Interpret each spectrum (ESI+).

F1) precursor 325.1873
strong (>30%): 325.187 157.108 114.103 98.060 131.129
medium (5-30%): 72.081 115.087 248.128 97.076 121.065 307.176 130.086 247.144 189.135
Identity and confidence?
Ion formula C15H25N4O4+; adduct and structure open. Estimated probability 0.99. Observed at 0.6 min.
Peak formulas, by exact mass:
325.187: C15H25N4O4+ precursor
307.176: C15H23N4O3+
248.128: C14H18NO3+
247.144: C14H19N2O2+
189.135: C7H17N4O2+
157.108: C6H13N4O+
131.129: C5H15N4+
130.086: C6H12NO2+
121.065: C8H9O+
115.087: C5H11N2O+
114.103: C5H12N3+
98.060: C5H8NO+
97.076: C5H9N2+
72.081: C4H10N+

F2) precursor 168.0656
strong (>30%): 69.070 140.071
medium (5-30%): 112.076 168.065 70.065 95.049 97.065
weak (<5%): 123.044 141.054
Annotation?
Ion formula C8H10NO3+; adduct and structure open. Estimated probability 0.99. Observed at 0.7 min.
Peak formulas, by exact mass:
168.065: C8H10NO3+ precursor
141.054: C7H9O3+
140.071: C7H10NO2+
123.044: C7H7O2+
112.076: C6H10NO+
97.065: C6H9O+
95.049: C6H7O+
70.065: C4H8N+
69.070: C5H9+

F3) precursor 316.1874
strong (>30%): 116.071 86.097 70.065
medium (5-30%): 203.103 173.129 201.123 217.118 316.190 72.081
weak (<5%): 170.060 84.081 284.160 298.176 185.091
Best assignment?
Ion C14H26N3O5+, likely [M+H]+ of C14H25N3O5; structure open. Estimated probability 0.98. Observed at 0.7 min.
Peak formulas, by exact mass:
316.190: C14H26N3O5+ precursor
217.118: C9H17N2O4+
203.103: C8H15N2O4+
201.123: C9H17N2O3+
173.129: C8H17N2O2+
116.071: C5H10NO2+
86.097: C5H12N+
72.081: C4H10N+
70.065: C4H8N+

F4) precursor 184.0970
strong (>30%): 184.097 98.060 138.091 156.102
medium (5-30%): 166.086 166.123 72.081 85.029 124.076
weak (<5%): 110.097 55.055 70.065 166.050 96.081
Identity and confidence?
Ion formula C9H14NO3+; adduct and structure open. Estimated probability 0.98. Observed at 0.7 min.
Peak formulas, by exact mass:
184.097: C9H14NO3+ precursor
166.086: C9H12NO2+
156.102: C8H14NO2+
138.091: C8H12NO+
124.076: C7H10NO+
110.097: C7H12N+
98.060: C5H8NO+
96.081: C6H10N+
85.029: C4H5O2+
72.081: C4H10N+
70.065: C4H8N+
55.055: C4H7+

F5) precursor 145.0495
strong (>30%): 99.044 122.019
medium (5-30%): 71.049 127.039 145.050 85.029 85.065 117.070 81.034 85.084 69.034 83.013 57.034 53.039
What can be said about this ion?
Ion formula C6H9O4+; adduct and structure open. Estimated probability 1.00. Observed at 0.7 min.
Peak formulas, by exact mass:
145.050: C6H9O4+ precursor
127.039: C6H7O3+
99.044: C5H7O2+
85.029: C4H5O2+
83.013: C4H3O2+
81.034: C5H5O+
71.049: C4H7O+
69.034: C4H5O+
57.034: C3H5O+
53.039: C4H5+

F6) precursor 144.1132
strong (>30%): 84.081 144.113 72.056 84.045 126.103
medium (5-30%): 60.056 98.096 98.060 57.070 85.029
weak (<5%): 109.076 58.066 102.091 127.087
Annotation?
Ion formula C6H14N3O+; adduct and structure open. Estimated probability 0.99. Observed at 0.7 min.
Peak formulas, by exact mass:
144.113: C6H14N3O+ precursor
126.103: C6H12N3+
109.076: C6H9N2+
98.060: C5H8NO+
84.081: C5H10N+
84.045: C4H6NO+
58.066: C3H8N+
57.070: C4H9+

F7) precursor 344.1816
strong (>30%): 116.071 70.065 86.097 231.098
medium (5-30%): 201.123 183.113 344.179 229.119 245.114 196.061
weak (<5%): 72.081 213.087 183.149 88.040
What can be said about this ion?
Ion C15H26N3O6+, likely [M+H]+ of C15H25N3O6; structure open. Estimated probability 0.98. Observed at 0.7 min.
Peak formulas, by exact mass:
344.179: C15H26N3O6+ precursor
245.114: C10H17N2O5+
231.098: C9H15N2O5+
229.119: C10H17N2O4+
213.087: C9H13N2O4+
201.123: C9H17N2O3+
196.061: C9H10NO4+
183.113: C9H15N2O2+
116.071: C5H10NO2+
86.097: C5H12N+
72.081: C4H10N+
70.065: C4H8N+
Candidates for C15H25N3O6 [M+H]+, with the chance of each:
0.49 Ile-Asp-Pro, CCC(C)C(N)C(=O)NC(CC(=O)O)C(=O)N1CCCC1C(=O)O
0.11 Leu-Asp-Pro, CC(C)CC(N)C(=O)NC(CC(=O)O)C(=O)N1CCCC1C(=O)O
0.40 none of these

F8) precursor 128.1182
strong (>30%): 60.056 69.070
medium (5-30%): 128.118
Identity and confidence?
Ion C6H14N3+, likely [M+H]+ of C6H13N3; structure open. Estimated probability 0.90. Observed at 0.7 min.
Peak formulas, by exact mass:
128.118: C6H14N3+ precursor
69.070: C5H9+
Candidates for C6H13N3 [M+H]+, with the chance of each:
0.14 Galegine, CC(C)=CCNC(=N)N
0.86 none of these

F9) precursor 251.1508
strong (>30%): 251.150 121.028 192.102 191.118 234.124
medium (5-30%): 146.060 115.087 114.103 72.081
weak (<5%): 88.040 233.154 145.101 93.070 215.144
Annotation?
Ion formula C12H19N4O2+; adduct and structure open. Estimated probability 1.00. Observed at 0.8 min.
Peak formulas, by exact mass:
251.150: C12H19N4O2+ precursor
234.124: C12H16N3O2+
192.102: C11H14NO2+
191.118: C11H15N2O+
146.060: C9H8NO+
121.028: C7H5O2+
115.087: C5H11N2O+
114.103: C5H12N3+
93.070: C7H9+
88.040: C3H6NO2+
72.081: C4H10N+

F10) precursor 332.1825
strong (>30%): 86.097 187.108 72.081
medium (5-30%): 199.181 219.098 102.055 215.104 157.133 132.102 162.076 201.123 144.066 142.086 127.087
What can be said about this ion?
Ion C14H26N3O6+, likely [M+H]+ of C14H25N3O6; structure open. Estimated probability 0.96. Observed at 1.0 min.
Peak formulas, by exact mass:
219.098: C8H15N2O5+
215.104: C9H15N2O4+
201.123: C9H17N2O3+
199.181: C11H23N2O+
187.108: C8H15N2O3+
162.076: C6H12NO4+
157.133: C8H17N2O+
144.066: C6H10NO3+
142.086: C7H12NO2+
132.102: C6H14NO2+
127.087: C6H11N2O+
102.055: C4H8NO2+
86.097: C5H12N+
72.081: C4H10N+
Candidates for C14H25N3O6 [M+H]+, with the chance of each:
0.14 Asp-Val-Val, CC(C)C(NC(=O)C(NC(=O)C(N)CC(=O)O)C(C)C)C(=O)O
0.86 none of these

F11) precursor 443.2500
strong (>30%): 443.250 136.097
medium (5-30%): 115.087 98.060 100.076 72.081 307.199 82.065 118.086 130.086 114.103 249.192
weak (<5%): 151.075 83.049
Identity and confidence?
Best ion formula, uncertain: C20H35N4O7+. Another ion of the same compound would help confirm this. Estimated probability 0.74. Observed at 1.0 min.
Peak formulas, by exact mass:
443.250: C20H35N4O7+ precursor
249.192: C10H25N4O3+
151.075: C9H11O2+
136.097: C5H14NO3+
130.086: C6H12NO2+
118.086: C5H12NO2+
115.087: C5H11N2O+
114.103: C5H12N3+
100.076: C5H10NO+
98.060: C5H8NO+
83.049: C5H7O+
82.065: C5H8N+
72.081: C4H10N+

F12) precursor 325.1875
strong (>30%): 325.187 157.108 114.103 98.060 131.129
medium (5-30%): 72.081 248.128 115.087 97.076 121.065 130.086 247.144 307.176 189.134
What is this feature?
Ion C15H25N4O4+, likely [M+H]+ of C15H24N4O4; structure open. Likely class: Phenol ethers. Estimated probability 0.99. Observed at 1.0 min.
Peak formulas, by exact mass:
325.187: C15H25N4O4+ precursor
307.176: C15H23N4O3+
248.128: C14H18NO3+
247.144: C14H19N2O2+
189.134: C7H17N4O2+
157.108: C6H13N4O+
131.129: C5H15N4+
130.086: C6H12NO2+
121.065: C8H9O+
115.087: C5H11N2O+
114.103: C5H12N3+
98.060: C5H8NO+
97.076: C5H9N2+
72.081: C4H10N+
Candidates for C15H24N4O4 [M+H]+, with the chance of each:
0.22 COc1ccc(C(O)C(O)C(=O)NCCCCNC(=N)N)cc1 (in silico)
0.78 none of these

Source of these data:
Source given for the study: environmental samples
Acquired on: Q Exactive
Method: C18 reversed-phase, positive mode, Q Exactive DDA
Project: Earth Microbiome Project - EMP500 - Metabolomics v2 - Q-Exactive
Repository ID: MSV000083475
